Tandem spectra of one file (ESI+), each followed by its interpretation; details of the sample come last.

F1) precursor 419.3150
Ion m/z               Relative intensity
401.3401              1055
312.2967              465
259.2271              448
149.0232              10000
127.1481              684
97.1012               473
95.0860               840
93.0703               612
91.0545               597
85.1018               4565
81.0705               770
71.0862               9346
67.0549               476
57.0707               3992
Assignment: Composition C26H43O4+; not identified further. (p = 1.00). It comes off at 447 s.
Peak formulas, by exact mass: 57.0707: C4H9+ | 67.0549: C5H7+ | 71.0862: C5H11+ | 81.0705: C6H9+ | 85.1018: C6H13+ | 91.0545: C7H7+ | 93.0703: C7H9+ | 95.0860: C7H11+ | 97.1012: C7H13+ | 127.1481: C9H19+ | 149.0232: C8H5O3+ | 259.2271: C15H31O3+

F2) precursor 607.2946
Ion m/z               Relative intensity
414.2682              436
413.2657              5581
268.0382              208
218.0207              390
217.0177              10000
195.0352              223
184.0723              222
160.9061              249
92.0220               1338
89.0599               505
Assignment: Unassigned. It comes off at 450 s.

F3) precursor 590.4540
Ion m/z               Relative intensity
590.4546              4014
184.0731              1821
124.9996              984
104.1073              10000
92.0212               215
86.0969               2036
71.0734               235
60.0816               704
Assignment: Composition C32H65NO6P+; not identified further. Class: Glycerophospholipids. (p = 0.98). It comes off at 454 s.
Peak formulas, by exact mass: 60.0816: C3H10N+ | 86.0969: C5H12N+ | 104.1073: C5H14NO+ | 124.9996: C2H6O4P+ | 184.0731: C5H15NO4P+ | 590.4546: C32H65NO6P+ precursor

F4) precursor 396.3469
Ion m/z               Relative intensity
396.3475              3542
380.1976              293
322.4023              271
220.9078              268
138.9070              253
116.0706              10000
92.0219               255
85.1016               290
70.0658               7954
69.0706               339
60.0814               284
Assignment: Likely formula C24H45NO3 ([M+H]+, ion C24H46NO3+). Class: Carboxylic acids and derivatives. (p = 0.93). It comes off at 460 s.
Peak formulas, by exact mass: 70.0658: C4H8N+ | 116.0706: C5H10NO2+ | 396.3475: C24H46NO3+ precursor
Possible structures for C24H45NO3 [M+H]+ (probability): 1-nonadecanoylpyrrolidine-2-carboxylic acid, CCCCCCCCCCCCCCCCCCC(=O)N1CCCC1C(=O)O (in silico), p=0.21 | none of these, p=0.79

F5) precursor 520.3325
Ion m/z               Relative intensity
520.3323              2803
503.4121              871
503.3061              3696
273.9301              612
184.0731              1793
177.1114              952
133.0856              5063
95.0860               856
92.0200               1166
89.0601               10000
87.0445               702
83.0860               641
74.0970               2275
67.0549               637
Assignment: Composition C22H50NO12+; not identified further. Class: Organooxygen compounds. (p = 0.95). It comes off at 485 s.
Peak formulas, by exact mass: 67.0549: C5H7+ | 83.0860: C6H11+ | 87.0445: C4H7O2+ | 89.0601: C4H9O2+ | 95.0860: C7H11+ | 133.0856: C6H13O3+ | 184.0731: C9H12O4+• | 503.3061: C22H47O12+ | 520.3323: C22H50NO12+ precursor

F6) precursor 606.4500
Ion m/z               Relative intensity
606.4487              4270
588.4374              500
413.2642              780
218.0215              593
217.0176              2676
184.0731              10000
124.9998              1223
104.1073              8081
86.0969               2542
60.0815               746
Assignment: Lipid: LPC 24:1 (C32H64NO7P, [M+H]+). The chain is known only by its carbons and double bonds. It comes off at 491 s.
Peak formulas, by exact mass: 60.0815: C3H10N+ | 86.0969: C5H12N+ | 104.1073: C5H14NO+ | 124.9998: C2H6O4P+ | 184.0731: C5H15NO4P+ | 606.4487: C32H65NO7P+ precursor

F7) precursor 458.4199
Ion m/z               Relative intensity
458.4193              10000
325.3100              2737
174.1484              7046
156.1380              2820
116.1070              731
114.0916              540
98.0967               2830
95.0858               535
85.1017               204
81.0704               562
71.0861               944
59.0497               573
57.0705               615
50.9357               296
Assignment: Composition C27H56NO4+; not identified further. Class: Fatty Acyls. (p = 0.98). It comes off at 492 s.
Peak formulas, by exact mass: 57.0705: C4H9+ | 59.0497: C3H7O+ | 71.0861: C5H11+ | 81.0704: C6H9+ | 95.0858: C7H11+ | 98.0967: C6H12N+ | 114.0916: C6H12NO+ | 116.1070: C6H14NO+ | 156.1380: C9H18NO+ | 174.1484: C9H20NO2+ | 325.3100: C21H41O2+ | 458.4193: C27H56NO4+ precursor

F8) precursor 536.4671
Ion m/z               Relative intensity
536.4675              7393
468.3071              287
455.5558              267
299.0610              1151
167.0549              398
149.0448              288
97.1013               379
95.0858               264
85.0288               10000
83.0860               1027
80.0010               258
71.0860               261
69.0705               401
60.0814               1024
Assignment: [M+H]+ of CAR 26:2, C33H61NO4. (p = 0.96). It comes off at 495 s.
Peak formulas, by exact mass: 60.0814: C3H10N+ | 69.0705: C5H9+ | 83.0860: C6H11+ | 85.0288: C4H5O2+ | 536.4675: C33H62NO4+ precursor

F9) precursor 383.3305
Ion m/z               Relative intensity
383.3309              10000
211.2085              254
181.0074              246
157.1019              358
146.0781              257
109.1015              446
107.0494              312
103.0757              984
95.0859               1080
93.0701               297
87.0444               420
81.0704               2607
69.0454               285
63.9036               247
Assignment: Composition C27H43O+; not identified further. Class: Steroids and steroid derivatives. (p = 0.93). It comes off at 498 s.
Peak formulas, by exact mass: 81.0704: C6H9+ | 93.0701: C7H9+ | 95.0859: C7H11+ | 107.0494: C7H7O+ | 109.1015: C8H13+ | 157.1019: C12H13+ | 383.3309: C27H43O+ precursor
Possible structures for C27H42O [M+H]+ (probability): 3,5-cholestadien-7-one, CC(C)CCCC(C)C1CCC2C3C(=O)C=C4C=CCCC4(C)C3CCC12C, p=0.36 | CC(C)CCCC(C)C1CCC2C3=CC=C4CC(=O)CCC4(C)C3CCC21C, p=0.09 | CC(C)CCCC(C)C1CCC2C3=CC(=O)C45CC4CCC5(C)C3CCC21C, p=0.08 | CC(C)CCCC(C)C1CCC2C3=CC(=O)C4CC=CCC4(C)C3CCC21C, p=0.03 | CC(C)CCCC(C)C1CCC2C3C(C=O)=C4C=CCCC4(C)C3CCC12C, p=0.03 | none of these, p=0.41

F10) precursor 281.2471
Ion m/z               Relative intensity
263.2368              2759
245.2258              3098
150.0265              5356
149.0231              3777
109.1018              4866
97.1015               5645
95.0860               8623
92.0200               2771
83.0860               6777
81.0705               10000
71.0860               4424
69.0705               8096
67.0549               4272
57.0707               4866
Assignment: Composition C18H33O2+; not identified further. Class: Fatty Acyls. (p = 1.00). It comes off at 504 s.
Peak formulas, by exact mass: 57.0707: C4H9+ | 67.0549: C5H7+ | 69.0705: C5H9+ | 71.0860: C5H11+ | 81.0705: C6H9+ | 83.0860: C6H11+ | 95.0860: C7H11+ | 97.1015: C7H13+ | 109.1018: C8H13+ | 263.2368: C18H31O+

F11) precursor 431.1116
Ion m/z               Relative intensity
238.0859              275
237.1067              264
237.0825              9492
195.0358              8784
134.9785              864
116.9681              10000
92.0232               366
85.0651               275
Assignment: Not annotated. It comes off at 507 s.

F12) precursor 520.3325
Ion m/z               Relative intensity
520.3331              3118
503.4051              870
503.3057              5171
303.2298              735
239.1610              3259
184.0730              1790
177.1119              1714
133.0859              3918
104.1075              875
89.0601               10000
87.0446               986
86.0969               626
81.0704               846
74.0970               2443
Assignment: Composition C22H50NO12+; not identified further. Class: Organooxygen compounds. (p = 0.94). It comes off at 508 s.
Peak formulas, by exact mass: 81.0704: C6H9+ | 87.0446: C4H7O2+ | 89.0601: C4H9O2+ | 133.0859: C6H13O3+ | 177.1119: C8H17O4+ | 184.0730: C9H12O4+• | 503.3057: C22H47O12+ | 520.3331: C22H50NO12+ precursor

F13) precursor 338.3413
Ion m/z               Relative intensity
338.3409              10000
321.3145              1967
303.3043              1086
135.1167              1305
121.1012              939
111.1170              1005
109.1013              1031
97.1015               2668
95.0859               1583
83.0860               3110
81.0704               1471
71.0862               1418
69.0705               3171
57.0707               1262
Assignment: Composition C22H44NO+; not identified further. Class: Fatty Acyls. Possibly formed in the source. (p = 1.00). It comes off at 512 s.
Peak formulas, by exact mass: 57.0707: C4H9+ | 69.0705: C5H9+ | 71.0862: C5H11+ | 81.0704: C6H9+ | 83.0860: C6H11+ | 95.0859: C7H11+ | 97.1015: C7H13+ | 109.1013: C8H13+ | 111.1170: C8H15+ | 121.1012: C9H13+ | 135.1167: C10H15+ | 303.3043: C22H39+ | 338.3409: C22H44NO+ precursor

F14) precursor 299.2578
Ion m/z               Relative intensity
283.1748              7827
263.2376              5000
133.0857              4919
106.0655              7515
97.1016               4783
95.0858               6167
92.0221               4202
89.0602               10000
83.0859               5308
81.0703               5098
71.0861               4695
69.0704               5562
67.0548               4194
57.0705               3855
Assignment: Composition C18H35O3+; not identified further. (p = 1.00). It comes off at 517 s.
Peak formulas, by exact mass: 57.0705: C4H9+ | 67.0548: C5H7+ | 69.0704: C5H9+ | 71.0861: C5H11+ | 81.0703: C6H9+ | 83.0859: C6H11+ | 95.0858: C7H11+ | 97.1016: C7H13+ | 263.2376: C18H31O+
Possible structures for C18H34O3 [M+H]+ (probability): FA 18:1+1O, CCCCCCCCC1OC1CCCCCCCC(=O)O, p=0.13 | none of these, p=0.87

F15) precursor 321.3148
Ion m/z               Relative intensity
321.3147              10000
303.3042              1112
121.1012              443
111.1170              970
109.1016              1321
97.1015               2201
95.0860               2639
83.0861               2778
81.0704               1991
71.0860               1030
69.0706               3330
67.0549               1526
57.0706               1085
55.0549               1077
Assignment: Composition C22H41O+; not identified further. Class: Fatty Acyls. Possibly formed in the source. (p = 1.00). It comes off at 518 s.
Peak formulas, by exact mass: 55.0549: C4H7+ | 57.0706: C4H9+ | 67.0549: C5H7+ | 69.0706: C5H9+ | 71.0860: C5H11+ | 81.0704: C6H9+ | 83.0861: C6H11+ | 95.0860: C7H11+ | 97.1015: C7H13+ | 109.1016: C8H13+ | 111.1170: C8H15+ | 121.1012: C9H13+ | 321.3147: C22H41O+ precursor

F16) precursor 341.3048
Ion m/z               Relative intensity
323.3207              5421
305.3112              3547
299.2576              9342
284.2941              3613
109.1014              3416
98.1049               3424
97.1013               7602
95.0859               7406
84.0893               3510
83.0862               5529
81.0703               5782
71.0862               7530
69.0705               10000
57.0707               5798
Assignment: Composition C21H41O3+; not identified further. (p = 0.99). It comes off at 518 s.
Peak formulas, by exact mass: 57.0707: C4H9+ | 69.0705: C5H9+ | 71.0862: C5H11+ | 81.0703: C6H9+ | 83.0862: C6H11+ | 95.0859: C7H11+ | 97.1013: C7H13+ | 109.1014: C8H13+

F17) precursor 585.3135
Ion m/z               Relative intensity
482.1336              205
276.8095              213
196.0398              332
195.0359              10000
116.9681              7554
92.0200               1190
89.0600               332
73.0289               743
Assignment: No annotation. It comes off at 519 s.

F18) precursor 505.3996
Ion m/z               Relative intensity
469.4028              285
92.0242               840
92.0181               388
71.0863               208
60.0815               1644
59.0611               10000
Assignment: Unassigned. It comes off at 523 s.

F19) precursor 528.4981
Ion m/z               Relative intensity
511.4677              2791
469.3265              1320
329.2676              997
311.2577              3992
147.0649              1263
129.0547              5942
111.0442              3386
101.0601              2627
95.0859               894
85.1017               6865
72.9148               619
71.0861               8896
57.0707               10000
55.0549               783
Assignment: Likely formula C32H62O4 ([M+NH4]+, ion C32H66NO4+). Class: Fatty Acyls. (p = 0.99). It comes off at 529 s.
Peak formulas, by exact mass: 55.0549: C4H7+ | 57.0707: C4H9+ | 71.0861: C5H11+ | 85.1017: C6H13+ | 95.0859: C7H11+ | 101.0601: C5H9O2+ | 111.0442: C6H7O2+ | 129.0547: C6H9O3+ | 147.0649: C6H11O4+
Possible structures for C32H62O4 [M+NH4]+ (probability): bis(11-methyldodecyl) hexanedioate, CC(C)CCCCCCCCCCOC(=O)CCCCC(=O)OCCCCCCCCCCC(C)C, p=0.23 | ditridecyl hexanedioate, CCCCCCCCCCCCCOC(=O)CCCCC(=O)OCCCCCCCCCCCCC, p=0.06 | bis(3-butylnonyl) hexanedioate, CCCCCCC(CCCC)CCOC(=O)CCCCC(=O)OCCC(CCCC)CCCCCC, p=0.05 | none of these, p=0.66

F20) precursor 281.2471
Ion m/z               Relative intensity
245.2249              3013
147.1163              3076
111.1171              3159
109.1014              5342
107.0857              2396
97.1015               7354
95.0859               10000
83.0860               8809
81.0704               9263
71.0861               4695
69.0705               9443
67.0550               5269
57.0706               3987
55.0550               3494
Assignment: Composition C18H33O2+; not identified further. Class: Fatty Acyls. (p = 1.00). It comes off at 532 s.
Peak formulas, by exact mass: 55.0550: C4H7+ | 57.0706: C4H9+ | 67.0550: C5H7+ | 69.0705: C5H9+ | 71.0861: C5H11+ | 81.0704: C6H9+ | 83.0860: C6H11+ | 95.0859: C7H11+ | 97.1015: C7H13+ | 107.0857: C8H11+ | 109.1014: C8H13+ | 111.1171: C8H15+ | 147.1163: C11H15+

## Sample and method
MS platform: Q-Exactive MS
Study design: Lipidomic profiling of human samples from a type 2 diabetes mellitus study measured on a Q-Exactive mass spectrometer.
Run type: pooled QC
Dataset: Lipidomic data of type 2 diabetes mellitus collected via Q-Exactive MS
